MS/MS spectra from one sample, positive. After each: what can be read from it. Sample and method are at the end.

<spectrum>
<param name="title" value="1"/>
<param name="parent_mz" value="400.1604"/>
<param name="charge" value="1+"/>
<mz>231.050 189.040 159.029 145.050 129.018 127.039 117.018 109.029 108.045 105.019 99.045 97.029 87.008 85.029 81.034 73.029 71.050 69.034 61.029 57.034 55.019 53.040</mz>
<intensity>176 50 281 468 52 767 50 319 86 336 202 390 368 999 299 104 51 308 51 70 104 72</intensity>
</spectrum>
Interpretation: Ion C18H26NO9+, likely [M+NH4]+ of C18H22O9; structure open. Collision energy 27.5.
Assigned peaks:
53.040 = C4H5+
55.019 = C3H3O+
57.034 = C3H5O+
61.029 = C2H5O2+
69.034 = C4H5O+
71.050 = C4H7O+
73.029 = C3H5O2+
81.034 = C5H5O+
85.029 = C4H5O2+
87.008 = C3H3O3+
97.029 = C5H5O2+
99.045 = C5H7O2+
105.019 = C3H5O4+
109.029 = C6H5O2+
117.018 = C4H5O4+
127.039 = C6H7O3+
129.018 = C5H5O4+
145.050 = C6H9O4+
159.029 = C6H7O5+
189.040 = C7H9O6+
231.050 = C9H11O7+
Possible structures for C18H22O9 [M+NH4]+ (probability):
C=CCc1ccc(OC2OC(COC(=O)CC(=O)O)C(O)C(O)C2O)cc1 (in silico), p=18%
none of these, p=82%

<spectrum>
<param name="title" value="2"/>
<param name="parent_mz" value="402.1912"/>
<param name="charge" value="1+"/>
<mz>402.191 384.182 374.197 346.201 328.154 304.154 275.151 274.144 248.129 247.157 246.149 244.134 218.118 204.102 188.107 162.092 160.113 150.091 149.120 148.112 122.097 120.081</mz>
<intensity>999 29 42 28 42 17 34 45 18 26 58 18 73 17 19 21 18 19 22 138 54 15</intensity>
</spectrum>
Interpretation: Ion C22H28NO6+, likely [M+H]+ of C22H27NO6; structure open. Collision energy 27.5.
Assigned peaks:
120.081 = C8H10N+
122.097 = C8H12N+
148.112 = C10H14N+
149.120 = C10H15N+•
150.091 = C9H12NO+
160.113 = C11H14N+
162.092 = C10H12NO+
188.107 = C12H14NO+
204.102 = C12H14NO2+
218.118 = C13H16NO2+
244.134 = C15H18NO2+
246.149 = C15H20NO2+
247.157 = C15H21NO2+•
248.129 = C14H18NO3+
274.144 = C16H20NO3+
275.151 = C16H21NO3+•
304.154 = C17H22NO4+
328.154 = C19H22NO4+
346.201 = C20H28NO4+
374.197 = C21H28NO5+
384.182 = C22H26NO5+
402.191 = C22H28NO6+ precursor

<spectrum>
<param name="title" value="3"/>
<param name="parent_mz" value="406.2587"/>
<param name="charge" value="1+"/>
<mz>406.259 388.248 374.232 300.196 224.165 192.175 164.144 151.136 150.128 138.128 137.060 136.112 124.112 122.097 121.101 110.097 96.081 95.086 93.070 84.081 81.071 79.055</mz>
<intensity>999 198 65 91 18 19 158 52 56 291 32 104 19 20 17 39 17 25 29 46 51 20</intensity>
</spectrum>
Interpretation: Ion C23H36NO5+, likely [M+H]+ of C23H35NO5; structure open. Collision energy 27.5.
Assigned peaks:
79.055 = C6H7+
81.071 = C6H9+
84.081 = C5H10N+
93.070 = C7H9+
95.086 = C7H11+
96.081 = C6H10N+
110.097 = C7H12N+
121.101 = C9H13+
122.097 = C8H12N+
124.112 = C8H14N+
136.112 = C9H14N+
137.060 = C8H9O2+
138.128 = C9H16N+
150.128 = C10H16N+
164.144 = C11H18N+
192.175 = C13H22N+
224.165 = C13H22NO2+
300.196 = C19H26NO2+
374.232 = C22H32NO4+
388.248 = C23H34NO4+
406.259 = C23H36NO5+ precursor

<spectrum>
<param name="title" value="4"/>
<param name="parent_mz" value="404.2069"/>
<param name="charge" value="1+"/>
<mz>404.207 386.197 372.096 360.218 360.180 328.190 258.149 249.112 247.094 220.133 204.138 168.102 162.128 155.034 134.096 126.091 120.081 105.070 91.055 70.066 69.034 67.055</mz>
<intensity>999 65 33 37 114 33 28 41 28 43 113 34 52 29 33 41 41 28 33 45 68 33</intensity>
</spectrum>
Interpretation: Ion C22H30NO6+, likely [M+H]+ of C22H29NO6; structure open. Collision energy 27.5.
Assigned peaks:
67.055 = C5H7+
69.034 = C4H5O+
70.066 = C4H8N+
91.055 = C7H7+
105.070 = C8H9+
120.081 = C8H10N+
126.091 = C7H12NO+
134.096 = C9H12N+
155.034 = C7H7O4+
162.128 = C11H16N+
168.102 = C9H14NO2+
204.138 = C13H18NO+
220.133 = C13H18NO2+
249.112 = C14H17O4+
258.149 = C16H20NO2+
328.190 = C20H26NO3+
360.180 = C20H26NO5+
360.218 = C21H30NO4+
386.197 = C22H28NO5+
404.207 = C22H30NO6+ precursor
Possible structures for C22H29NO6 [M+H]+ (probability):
hydroxystemofoline, COC1=C(C)C(=O)OC1=C1OC23OC4CC(C2C1C)N1CCC3C41CCC(C)O, p=34%
none of these, p=66%

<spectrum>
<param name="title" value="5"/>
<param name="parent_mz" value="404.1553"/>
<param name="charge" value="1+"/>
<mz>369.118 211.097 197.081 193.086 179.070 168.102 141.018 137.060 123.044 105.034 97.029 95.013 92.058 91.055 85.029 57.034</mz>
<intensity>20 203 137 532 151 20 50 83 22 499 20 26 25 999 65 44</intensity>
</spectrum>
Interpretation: Ion C17H26NO10+, likely [M+NH4]+ of C17H22O10; structure open. Collision energy 27.5.
Assigned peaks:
57.034 = C3H5O+
85.029 = C4H5O2+
91.055 = C7H7+
105.034 = C7H5O+
137.060 = C8H9O2+
141.018 = C6H5O4+
179.070 = C10H11O3+
193.086 = C11H13O3+
197.081 = C10H13O4+
211.097 = C11H15O4+

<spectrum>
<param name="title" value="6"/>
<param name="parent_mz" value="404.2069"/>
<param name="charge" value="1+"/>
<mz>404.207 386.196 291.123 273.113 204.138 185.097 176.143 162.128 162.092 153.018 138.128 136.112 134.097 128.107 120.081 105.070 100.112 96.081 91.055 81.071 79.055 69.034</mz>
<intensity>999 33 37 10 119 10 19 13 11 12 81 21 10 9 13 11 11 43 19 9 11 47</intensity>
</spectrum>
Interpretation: Ion C22H30NO6+, likely [M+H]+ of C22H29NO6; structure open. Collision energy 27.5.
Assigned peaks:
69.034 = C4H5O+
79.055 = C6H7+
81.071 = C6H9+
91.055 = C7H7+
96.081 = C6H10N+
100.112 = C6H14N+
105.070 = C8H9+
120.081 = C8H10N+
128.107 = C7H14NO+
134.097 = C9H12N+
136.112 = C9H14N+
138.128 = C9H16N+
153.018 = C7H5O4+
162.092 = C10H12NO+
162.128 = C11H16N+
176.143 = C12H18N+
185.097 = C13H13O+
204.138 = C13H18NO+
273.113 = C16H17O4+
291.123 = C16H19O5+
386.196 = C22H28NO5+
404.207 = C22H30NO6+ precursor

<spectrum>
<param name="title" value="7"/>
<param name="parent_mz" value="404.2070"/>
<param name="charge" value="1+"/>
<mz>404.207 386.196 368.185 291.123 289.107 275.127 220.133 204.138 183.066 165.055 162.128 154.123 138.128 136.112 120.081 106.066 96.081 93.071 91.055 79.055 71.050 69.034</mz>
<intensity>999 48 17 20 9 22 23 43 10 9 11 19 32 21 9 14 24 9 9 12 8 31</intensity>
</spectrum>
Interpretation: Ion C22H30NO6+, likely [M+H]+ of C22H29NO6; structure open. Collision energy 27.5.
Assigned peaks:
69.034 = C4H5O+
71.050 = C4H7O+
79.055 = C6H7+
91.055 = C7H7+
93.071 = C7H9+
96.081 = C6H10N+
106.066 = C7H8N+
120.081 = C8H10N+
136.112 = C9H14N+
138.128 = C9H16N+
154.123 = C9H16NO+
162.128 = C11H16N+
165.055 = C9H9O3+
183.066 = C9H11O4+
204.138 = C13H18NO+
220.133 = C13H18NO2+
275.127 = C16H19O4+
289.107 = C16H17O5+
291.123 = C16H19O5+
368.185 = C22H26NO4+
386.196 = C22H28NO5+
404.207 = C22H30NO6+ precursor

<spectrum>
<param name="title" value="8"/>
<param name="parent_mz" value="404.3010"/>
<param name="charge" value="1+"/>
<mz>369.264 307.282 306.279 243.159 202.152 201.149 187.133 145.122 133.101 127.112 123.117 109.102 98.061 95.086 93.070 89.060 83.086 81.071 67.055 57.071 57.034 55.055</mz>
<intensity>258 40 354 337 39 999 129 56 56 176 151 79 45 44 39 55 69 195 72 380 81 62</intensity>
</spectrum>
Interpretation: The ion is C21H42NO6+. Class: Glycerolipids. Collision energy 27.5.
Assigned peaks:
55.055 = C4H7+
57.034 = C3H5O+
57.071 = C4H9+
67.055 = C5H7+
81.071 = C6H9+
83.086 = C6H11+
95.086 = C7H11+
109.102 = C8H13+
123.117 = C9H15+
127.112 = C8H15O+
133.101 = C10H13+
145.122 = C8H17O2+
187.133 = C10H19O3+
201.149 = C11H21O3+
243.159 = C13H23O4+
306.279 = C20H36NO+
369.264 = C21H37O5+

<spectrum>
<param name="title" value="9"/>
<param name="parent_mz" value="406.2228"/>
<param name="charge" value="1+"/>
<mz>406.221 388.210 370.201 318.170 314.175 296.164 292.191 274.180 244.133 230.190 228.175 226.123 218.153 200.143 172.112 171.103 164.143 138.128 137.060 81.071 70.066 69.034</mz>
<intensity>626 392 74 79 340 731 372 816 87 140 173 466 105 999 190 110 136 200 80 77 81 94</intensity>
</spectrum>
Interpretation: Ion C22H32NO6+, likely [M+H]+ of C22H31NO6; structure open. Collision energy 27.5.
Assigned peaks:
69.034 = C4H5O+
70.066 = C4H8N+
81.071 = C6H9+
137.060 = C8H9O2+
138.128 = C9H16N+
164.143 = C11H18N+
171.103 = C12H13N+•
172.112 = C12H14N+
200.143 = C14H18N+
218.153 = C14H20NO+
226.123 = C15H16NO+
228.175 = C16H22N+
230.190 = C16H24N+
244.133 = C15H18NO2+
274.180 = C17H24NO2+
292.191 = C17H26NO3+
296.164 = C19H22NO2+
314.175 = C19H24NO3+
318.170 = C18H24NO4+
370.201 = C22H28NO4+
406.221 = C22H32NO6+ precursor
Possible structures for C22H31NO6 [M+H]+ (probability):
CCC1C2OC(=O)C(C)C2C23CC(C4CC(C)C(=O)O4)N4CCCCC1(O2)C43O, p=4%
CCC1C2OC(=O)C(C)C2C2(O)CC(C3CC(C)C(=O)O3)N3CCCCC12C3=O, p=4%
CCC1C2OC(=O)C(C)C2C2(O)CC(C3CC(C)C(=O)O3)N3CCCCC14OC324, p=3%
none of these, p=89%

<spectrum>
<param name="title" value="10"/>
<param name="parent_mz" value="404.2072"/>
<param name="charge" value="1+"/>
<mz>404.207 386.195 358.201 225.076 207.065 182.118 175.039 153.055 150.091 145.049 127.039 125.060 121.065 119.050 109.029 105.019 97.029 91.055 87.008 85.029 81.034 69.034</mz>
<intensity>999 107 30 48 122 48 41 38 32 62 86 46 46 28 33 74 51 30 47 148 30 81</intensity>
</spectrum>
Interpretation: Ion C22H30NO6+, likely [M+H]+ of C22H29NO6; structure open. Collision energy 27.5.
Assigned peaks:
69.034 = C4H5O+
81.034 = C5H5O+
85.029 = C4H5O2+
87.008 = C3H3O3+
91.055 = C7H7+
97.029 = C5H5O2+
105.019 = C3H5O4+
109.029 = C6H5O2+
119.050 = C8H7O+
121.065 = C8H9O+
125.060 = C7H9O2+
127.039 = C6H7O3+
145.049 = C6H9O4+
150.091 = C9H12NO+
153.055 = C8H9O3+
175.039 = C10H7O3+
182.118 = C10H16NO2+
207.065 = C11H11O4+
225.076 = C11H13O5+
358.201 = C21H28NO4+
386.195 = C22H28NO5+
404.207 = C22H30NO6+ precursor

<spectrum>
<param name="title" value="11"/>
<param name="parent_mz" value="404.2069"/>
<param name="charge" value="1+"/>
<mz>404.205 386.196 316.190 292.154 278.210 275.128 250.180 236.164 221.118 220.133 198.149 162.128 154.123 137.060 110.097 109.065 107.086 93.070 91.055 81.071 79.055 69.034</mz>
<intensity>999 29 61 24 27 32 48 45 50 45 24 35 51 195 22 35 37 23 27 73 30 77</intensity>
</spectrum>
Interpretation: Ion C22H30NO6+, likely [M+H]+ of C22H29NO6; structure open. Collision energy 27.5.
Assigned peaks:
69.034 = C4H5O+
79.055 = C6H7+
81.071 = C6H9+
91.055 = C7H7+
93.070 = C7H9+
107.086 = C8H11+
109.065 = C7H9O+
110.097 = C7H12N+
137.060 = C8H9O2+
154.123 = C9H16NO+
162.128 = C11H16N+
198.149 = C11H20NO2+
220.133 = C13H18NO2+
221.118 = C13H17O3+
236.164 = C14H22NO2+
250.180 = C15H24NO2+
275.128 = C16H19O4+
292.154 = C16H22NO4+
316.190 = C19H26NO3+
386.196 = C22H28NO5+
404.205 = C22H30NO6+ precursor
Possible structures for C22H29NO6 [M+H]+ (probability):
Hydroxystemofoline, CCC(O)CC12C3CC4C5C(C)C(=C6OC(=O)C(C)=C6OC)OC5(O3)C1CCN42, p=45%
Oxystemofoline, COC1=C(C)C(=O)OC1=C1OC23OC4CC(C2C1C)N1CCC3C41CCCCO, p=12%
none of these, p=43%

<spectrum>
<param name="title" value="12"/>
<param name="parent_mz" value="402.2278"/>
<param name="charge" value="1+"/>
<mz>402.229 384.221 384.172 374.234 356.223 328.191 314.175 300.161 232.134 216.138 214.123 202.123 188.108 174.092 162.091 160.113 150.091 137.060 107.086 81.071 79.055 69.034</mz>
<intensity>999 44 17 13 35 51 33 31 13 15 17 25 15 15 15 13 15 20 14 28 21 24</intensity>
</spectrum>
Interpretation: Ion C23H32NO5+, likely [M+H]+ of C23H31NO5; structure open. Collision energy 27.5.
Assigned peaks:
69.034 = C4H5O+
79.055 = C6H7+
81.071 = C6H9+
107.086 = C8H11+
137.060 = C8H9O2+
150.091 = C9H12NO+
160.113 = C11H14N+
162.091 = C10H12NO+
174.092 = C11H12NO+
188.108 = C12H14NO+
202.123 = C13H16NO+
214.123 = C14H16NO+
216.138 = C14H18NO+
232.134 = C14H18NO2+
300.161 = C18H22NO3+
314.175 = C19H24NO3+
328.191 = C20H26NO3+
356.223 = C22H30NO3+
402.229 = C23H32NO5+ precursor

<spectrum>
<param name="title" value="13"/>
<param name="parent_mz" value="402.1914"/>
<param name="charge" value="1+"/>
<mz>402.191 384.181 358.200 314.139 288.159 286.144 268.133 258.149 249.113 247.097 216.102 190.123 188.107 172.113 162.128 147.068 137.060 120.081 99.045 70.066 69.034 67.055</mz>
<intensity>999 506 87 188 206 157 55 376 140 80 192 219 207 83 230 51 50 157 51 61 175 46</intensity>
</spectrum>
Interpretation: Ion C22H28NO6+, likely [M+H]+ of C22H27NO6; structure open. Collision energy 27.5.
Assigned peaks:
67.055 = C5H7+
69.034 = C4H5O+
70.066 = C4H8N+
99.045 = C5H7O2+
120.081 = C8H10N+
137.060 = C8H9O2+
147.068 = C9H9NO+•
162.128 = C11H16N+
172.113 = C12H14N+
188.107 = C12H14NO+
190.123 = C12H16NO+
216.102 = C13H14NO2+
247.097 = C14H15O4+
249.113 = C14H17O4+
258.149 = C16H20NO2+
268.133 = C17H18NO2+
286.144 = C17H20NO3+
288.159 = C17H22NO3+
314.139 = C18H20NO4+
358.200 = C21H28NO4+
384.181 = C22H26NO5+
402.191 = C22H28NO6+ precursor
Possible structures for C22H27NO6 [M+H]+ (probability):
COC1=C(C)C(=O)OC12C(=O)C(C)=C1CCCN3C(C4CC(C)C(=O)O4)CCC132 (in silico), p=13%
none of these, p=87%

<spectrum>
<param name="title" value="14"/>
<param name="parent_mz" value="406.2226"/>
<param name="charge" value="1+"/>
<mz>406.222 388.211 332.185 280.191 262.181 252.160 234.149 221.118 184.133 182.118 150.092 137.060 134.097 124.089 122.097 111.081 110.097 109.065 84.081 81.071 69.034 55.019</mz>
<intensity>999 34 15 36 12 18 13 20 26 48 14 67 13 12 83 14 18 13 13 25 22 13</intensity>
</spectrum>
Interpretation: Ion C22H32NO6+, likely [M+H]+ of C22H31NO6; structure open. Collision energy 27.5.
Assigned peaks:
55.019 = C3H3O+
69.034 = C4H5O+
81.071 = C6H9+
84.081 = C5H10N+
109.065 = C7H9O+
110.097 = C7H12N+
111.081 = C7H11O+
122.097 = C8H12N+
134.097 = C9H12N+
137.060 = C8H9O2+
150.092 = C9H12NO+
182.118 = C10H16NO2+
184.133 = C10H18NO2+
221.118 = C13H17O3+
234.149 = C14H20NO2+
252.160 = C14H22NO3+
262.181 = C16H24NO2+
280.191 = C16H26NO3+
332.185 = C19H26NO4+
388.211 = C22H30NO5+
406.222 = C22H32NO6+ precursor

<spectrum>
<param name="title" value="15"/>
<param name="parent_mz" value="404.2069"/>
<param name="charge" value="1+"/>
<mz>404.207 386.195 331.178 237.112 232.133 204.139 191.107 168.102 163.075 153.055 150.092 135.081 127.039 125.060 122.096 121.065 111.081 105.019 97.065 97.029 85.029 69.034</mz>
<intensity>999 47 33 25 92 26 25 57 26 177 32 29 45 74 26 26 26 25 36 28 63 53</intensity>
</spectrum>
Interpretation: Ion C22H30NO6+, likely [M+H]+ of C22H29NO6; structure open. Collision energy 27.5.
Assigned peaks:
69.034 = C4H5O+
85.029 = C4H5O2+
97.029 = C5H5O2+
97.065 = C6H9O+
105.019 = C3H5O4+
111.081 = C7H11O+
121.065 = C8H9O+
122.096 = C8H12N+
125.060 = C7H9O2+
127.039 = C6H7O3+
135.081 = C9H11O+
150.092 = C9H12NO+
153.055 = C8H9O3+
163.075 = C10H11O2+
168.102 = C9H14NO2+
191.107 = C12H15O2+
204.139 = C13H18NO+
232.133 = C14H18NO2+
237.112 = C13H17O4+
331.178 = C19H25NO4+•
386.195 = C22H28NO5+
404.207 = C22H30NO6+ precursor
Possible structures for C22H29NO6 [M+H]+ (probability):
Hydroxystemofoline, CCC(O)CC12C3CC4C5C(C)C(=C6OC(=O)C(C)=C6OC)OC5(O3)C1CCN42, p=9%
CCC1C2C(OC13C=C(C)C(=O)O3)C(=O)CCN1C(C3CC(C)C(=O)O3)CCC21, p=7%
none of these, p=84%

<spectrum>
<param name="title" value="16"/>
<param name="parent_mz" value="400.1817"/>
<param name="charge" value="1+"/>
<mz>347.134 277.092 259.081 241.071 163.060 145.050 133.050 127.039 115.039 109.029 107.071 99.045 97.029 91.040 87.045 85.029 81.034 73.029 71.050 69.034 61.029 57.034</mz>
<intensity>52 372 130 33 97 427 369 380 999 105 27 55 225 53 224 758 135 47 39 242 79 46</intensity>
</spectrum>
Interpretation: Ion C15H30NO11+, likely [M+NH4]+ of C15H26O11; structure open. Collision energy 27.5.
Assigned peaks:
57.034 = C3H5O+
61.029 = C2H5O2+
69.034 = C4H5O+
73.029 = C3H5O2+
81.034 = C5H5O+
85.029 = C4H5O2+
87.045 = C4H7O2+
91.040 = C3H7O3+
97.029 = C5H5O2+
99.045 = C5H7O2+
109.029 = C6H5O2+
115.039 = C5H7O3+
127.039 = C6H7O3+
133.050 = C5H9O4+
145.050 = C6H9O4+
163.060 = C6H11O5+
347.134 = C15H23O9+

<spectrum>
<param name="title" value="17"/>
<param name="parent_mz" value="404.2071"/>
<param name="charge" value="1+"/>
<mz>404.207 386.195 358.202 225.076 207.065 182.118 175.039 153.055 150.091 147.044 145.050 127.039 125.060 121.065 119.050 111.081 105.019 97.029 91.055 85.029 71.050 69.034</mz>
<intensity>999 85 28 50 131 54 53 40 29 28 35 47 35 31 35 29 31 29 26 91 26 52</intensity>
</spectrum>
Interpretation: Ion C22H30NO6+, likely [M+H]+ of C22H29NO6; structure open. Collision energy 27.5.
Assigned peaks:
69.034 = C4H5O+
71.050 = C4H7O+
85.029 = C4H5O2+
91.055 = C7H7+
97.029 = C5H5O2+
105.019 = C3H5O4+
111.081 = C7H11O+
119.050 = C8H7O+
121.065 = C8H9O+
125.060 = C7H9O2+
127.039 = C6H7O3+
145.050 = C6H9O4+
147.044 = C9H7O2+
150.091 = C9H12NO+
153.055 = C8H9O3+
175.039 = C10H7O3+
182.118 = C10H16NO2+
207.065 = C11H11O4+
225.076 = C11H13O5+
358.202 = C21H28NO4+
386.195 = C22H28NO5+
404.207 = C22H30NO6+ precursor

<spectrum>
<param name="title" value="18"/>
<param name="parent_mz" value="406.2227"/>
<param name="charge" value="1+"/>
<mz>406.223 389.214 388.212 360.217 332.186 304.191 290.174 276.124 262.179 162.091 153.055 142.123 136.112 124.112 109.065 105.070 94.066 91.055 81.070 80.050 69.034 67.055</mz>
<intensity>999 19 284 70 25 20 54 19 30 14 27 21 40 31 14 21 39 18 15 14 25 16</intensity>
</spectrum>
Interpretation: Ion C22H32NO6+, likely [M+H]+ of C22H31NO6; structure open. Collision energy 27.5.
Assigned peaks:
67.055 = C5H7+
69.034 = C4H5O+
80.050 = C5H6N+
81.070 = C6H9+
91.055 = C7H7+
94.066 = C6H8N+
105.070 = C8H9+
109.065 = C7H9O+
124.112 = C8H14N+
136.112 = C9H14N+
142.123 = C8H16NO+
153.055 = C8H9O3+
162.091 = C10H12NO+
262.179 = C16H24NO2+
276.124 = C15H18NO4+
290.174 = C17H24NO3+
304.191 = C18H26NO3+
332.186 = C19H26NO4+
360.217 = C21H30NO4+
388.212 = C22H30NO5+
406.223 = C22H32NO6+ precursor
Possible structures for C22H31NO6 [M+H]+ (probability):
Tuberostemonone, CCC1C2CCCCN(C2=O)C(C2CC(C)C(=O)O2)CC(=O)C2C(C)C(=O)OC12, p=7%
CCC1C2OC(=O)C(C)C2C2(O)CC(C3CC(C)C(=O)O3)N3CCCCC12C3=O, p=7%
CCC1C2OC(=O)C(C)C2C2(O)CC(C3CC(C)C(=O)O3)N3CCCCC14OC324, p=4%
none of these, p=82%

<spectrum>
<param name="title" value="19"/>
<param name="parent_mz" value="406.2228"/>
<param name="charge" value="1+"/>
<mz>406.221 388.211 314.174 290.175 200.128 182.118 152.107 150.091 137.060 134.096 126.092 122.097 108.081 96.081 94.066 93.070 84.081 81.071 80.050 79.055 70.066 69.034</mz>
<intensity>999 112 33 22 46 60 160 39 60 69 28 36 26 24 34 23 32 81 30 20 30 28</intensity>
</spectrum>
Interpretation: Ion C22H32NO6+, likely [M+H]+ of C22H31NO6; structure open. Collision energy 27.5.
Assigned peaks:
69.034 = C4H5O+
70.066 = C4H8N+
79.055 = C6H7+
80.050 = C5H6N+
81.071 = C6H9+
84.081 = C5H10N+
93.070 = C7H9+
94.066 = C6H8N+
96.081 = C6H10N+
108.081 = C7H10N+
122.097 = C8H12N+
126.092 = C7H12NO+
134.096 = C9H12N+
137.060 = C8H9O2+
150.091 = C9H12NO+
152.107 = C9H14NO+
182.118 = C10H16NO2+
200.128 = C10H18NO3+
290.175 = C17H24NO3+
314.174 = C19H24NO3+
388.211 = C22H30NO5+
406.221 = C22H32NO6+ precursor

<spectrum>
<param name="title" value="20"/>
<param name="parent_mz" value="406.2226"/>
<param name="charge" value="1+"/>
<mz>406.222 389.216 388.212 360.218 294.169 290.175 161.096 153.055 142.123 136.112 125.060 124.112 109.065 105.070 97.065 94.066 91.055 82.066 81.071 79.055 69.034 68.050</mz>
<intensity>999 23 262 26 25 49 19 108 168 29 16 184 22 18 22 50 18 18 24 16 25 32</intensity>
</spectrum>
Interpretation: Ion C22H32NO6+, likely [M+H]+ of C22H31NO6; structure open. Collision energy 27.5.
Assigned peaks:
68.050 = C4H6N+
69.034 = C4H5O+
79.055 = C6H7+
81.071 = C6H9+
82.066 = C5H8N+
91.055 = C7H7+
94.066 = C6H8N+
97.065 = C6H9O+
105.070 = C8H9+
109.065 = C7H9O+
124.112 = C8H14N+
125.060 = C7H9O2+
136.112 = C9H14N+
142.123 = C8H16NO+
153.055 = C8H9O3+
161.096 = C11H13O+
290.175 = C17H24NO3+
360.218 = C21H30NO4+
388.212 = C22H30NO5+
406.222 = C22H32NO6+ precursor

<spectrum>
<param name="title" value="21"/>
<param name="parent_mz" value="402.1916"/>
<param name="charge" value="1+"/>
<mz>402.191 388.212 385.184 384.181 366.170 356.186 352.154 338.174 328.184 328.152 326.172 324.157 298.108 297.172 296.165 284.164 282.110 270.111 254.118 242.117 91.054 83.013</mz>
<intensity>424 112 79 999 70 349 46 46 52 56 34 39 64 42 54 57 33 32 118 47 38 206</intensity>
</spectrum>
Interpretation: Ion C22H28NO6+, likely [M+H]+ of C22H27NO6; structure open. Collision energy 27.5.
Assigned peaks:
83.013 = C4H3O2+
242.117 = C15H16NO2+
254.118 = C16H16NO2+
284.164 = C18H22NO2+
296.165 = C19H22NO2+
298.108 = C17H16NO4+
352.154 = C21H22NO4+
356.186 = C21H26NO4+
366.170 = C22H24NO4+
384.181 = C22H26NO5+
402.191 = C22H28NO6+ precursor
Possible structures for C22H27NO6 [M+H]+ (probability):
stemofolenol, COC1=C(C)C(=O)OC1=C1OC23OC4CC(C2C1C)N1CCC3C41C=CC(C)O, p=26%
CCC=CC12C3CC4C5C(C)C(=C6OC(=O)C(CO)=C6OC)OC5(O3)C1CCN42, p=12%
none of these, p=62%

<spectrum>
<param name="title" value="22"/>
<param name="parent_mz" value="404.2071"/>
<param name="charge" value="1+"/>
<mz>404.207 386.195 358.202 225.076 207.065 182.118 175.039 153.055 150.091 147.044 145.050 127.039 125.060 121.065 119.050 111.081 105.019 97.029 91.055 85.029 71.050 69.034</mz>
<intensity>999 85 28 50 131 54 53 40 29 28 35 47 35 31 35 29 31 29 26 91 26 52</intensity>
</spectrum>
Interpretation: Ion C22H30NO6+, likely [M+H]+ of C22H29NO6; structure open. Collision energy 27.5.
Assigned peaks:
69.034 = C4H5O+
71.050 = C4H7O+
85.029 = C4H5O2+
91.055 = C7H7+
97.029 = C5H5O2+
105.019 = C3H5O4+
111.081 = C7H11O+
119.050 = C8H7O+
121.065 = C8H9O+
125.060 = C7H9O2+
127.039 = C6H7O3+
145.050 = C6H9O4+
147.044 = C9H7O2+
150.091 = C9H12NO+
153.055 = C8H9O3+
175.039 = C10H7O3+
182.118 = C10H16NO2+
207.065 = C11H11O4+
225.076 = C11H13O5+
358.202 = C21H28NO4+
386.195 = C22H28NO5+
404.207 = C22H30NO6+ precursor

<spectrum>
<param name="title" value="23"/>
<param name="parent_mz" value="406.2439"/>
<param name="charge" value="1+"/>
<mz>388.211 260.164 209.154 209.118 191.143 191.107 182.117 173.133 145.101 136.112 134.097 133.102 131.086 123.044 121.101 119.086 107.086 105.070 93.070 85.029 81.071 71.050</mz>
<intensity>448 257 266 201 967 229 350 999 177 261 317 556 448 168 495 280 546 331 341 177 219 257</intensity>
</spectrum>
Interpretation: The ion is C19H36NO8+. Collision energy 27.5.
Assigned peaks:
71.050 = C4H7O+
81.071 = C6H9+
85.029 = C4H5O2+
93.070 = C7H9+
105.070 = C8H9+
107.086 = C8H11+
119.086 = C9H11+
121.101 = C9H13+
123.044 = C7H7O2+
131.086 = C10H11+
133.102 = C10H13+
145.101 = C11H13+
173.133 = C13H17+
182.117 = C10H16NO2+
191.107 = C12H15O2+
191.143 = C13H19O+
209.118 = C12H17O3+
209.154 = C13H21O2+
260.164 = C16H22NO2+

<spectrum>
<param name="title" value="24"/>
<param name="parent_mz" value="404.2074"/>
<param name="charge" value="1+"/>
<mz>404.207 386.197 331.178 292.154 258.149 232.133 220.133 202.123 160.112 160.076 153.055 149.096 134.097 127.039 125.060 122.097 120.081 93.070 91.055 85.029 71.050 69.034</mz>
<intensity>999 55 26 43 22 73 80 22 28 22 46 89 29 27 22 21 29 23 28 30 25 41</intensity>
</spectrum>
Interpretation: Ion C22H30NO6+, likely [M+H]+ of C22H29NO6; structure open. Collision energy 27.5.
Assigned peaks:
69.034 = C4H5O+
71.050 = C4H7O+
85.029 = C4H5O2+
91.055 = C7H7+
93.070 = C7H9+
120.081 = C8H10N+
122.097 = C8H12N+
125.060 = C7H9O2+
127.039 = C6H7O3+
134.097 = C9H12N+
149.096 = C10H13O+
153.055 = C8H9O3+
160.076 = C10H10NO+
160.112 = C11H14N+
202.123 = C13H16NO+
220.133 = C13H18NO2+
232.133 = C14H18NO2+
258.149 = C16H20NO2+
292.154 = C16H22NO4+
331.178 = C19H25NO4+•
386.197 = C22H28NO5+
404.207 = C22H30NO6+ precursor
Possible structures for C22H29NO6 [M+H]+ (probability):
Hydroxystemofoline, CCC(O)CC12C3CC4C5C(C)C(=C6OC(=O)C(C)=C6OC)OC5(O3)C1CCN42, p=39%
CCCCC12C3CC4C5C(C)C(=C6OC(=O)C(C)=C6OC)OC5(O3)C1C(O)CN42, p=5%
Oxystemofoline, COC1=C(C)C(=O)OC1=C1OC23OC4CC(C2C1C)N1CCC3C41CCCCO, p=3%
none of these, p=53%

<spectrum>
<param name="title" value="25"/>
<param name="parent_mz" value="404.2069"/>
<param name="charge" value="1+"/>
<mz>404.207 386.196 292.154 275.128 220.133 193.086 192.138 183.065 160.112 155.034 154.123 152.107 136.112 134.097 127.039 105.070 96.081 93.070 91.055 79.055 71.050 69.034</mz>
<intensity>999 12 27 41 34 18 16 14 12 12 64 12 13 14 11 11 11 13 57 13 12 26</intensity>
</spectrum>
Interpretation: Ion C22H30NO6+, likely [M+H]+ of C22H29NO6; structure open. Collision energy 27.5.
Assigned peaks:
69.034 = C4H5O+
71.050 = C4H7O+
79.055 = C6H7+
91.055 = C7H7+
93.070 = C7H9+
96.081 = C6H10N+
105.070 = C8H9+
127.039 = C6H7O3+
134.097 = C9H12N+
136.112 = C9H14N+
152.107 = C9H14NO+
154.123 = C9H16NO+
155.034 = C7H7O4+
160.112 = C11H14N+
183.065 = C9H11O4+
192.138 = C12H18NO+
193.086 = C11H13O3+
220.133 = C13H18NO2+
275.128 = C16H19O4+
292.154 = C16H22NO4+
386.196 = C22H28NO5+
404.207 = C22H30NO6+ precursor
Possible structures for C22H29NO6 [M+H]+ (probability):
Hydroxystemofoline, CCC(O)CC12C3CC4C5C(C)C(=C6OC(=O)C(C)=C6OC)OC5(O3)C1CCN42, p=46%
Oxystemofoline, COC1=C(C)C(=O)OC1=C1OC23OC4CC(C2C1C)N1CCC3C41CCCCO, p=6%
none of these, p=48%

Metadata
Study organism: Stemona japonica
Instrument: Q Exactive
Dataset: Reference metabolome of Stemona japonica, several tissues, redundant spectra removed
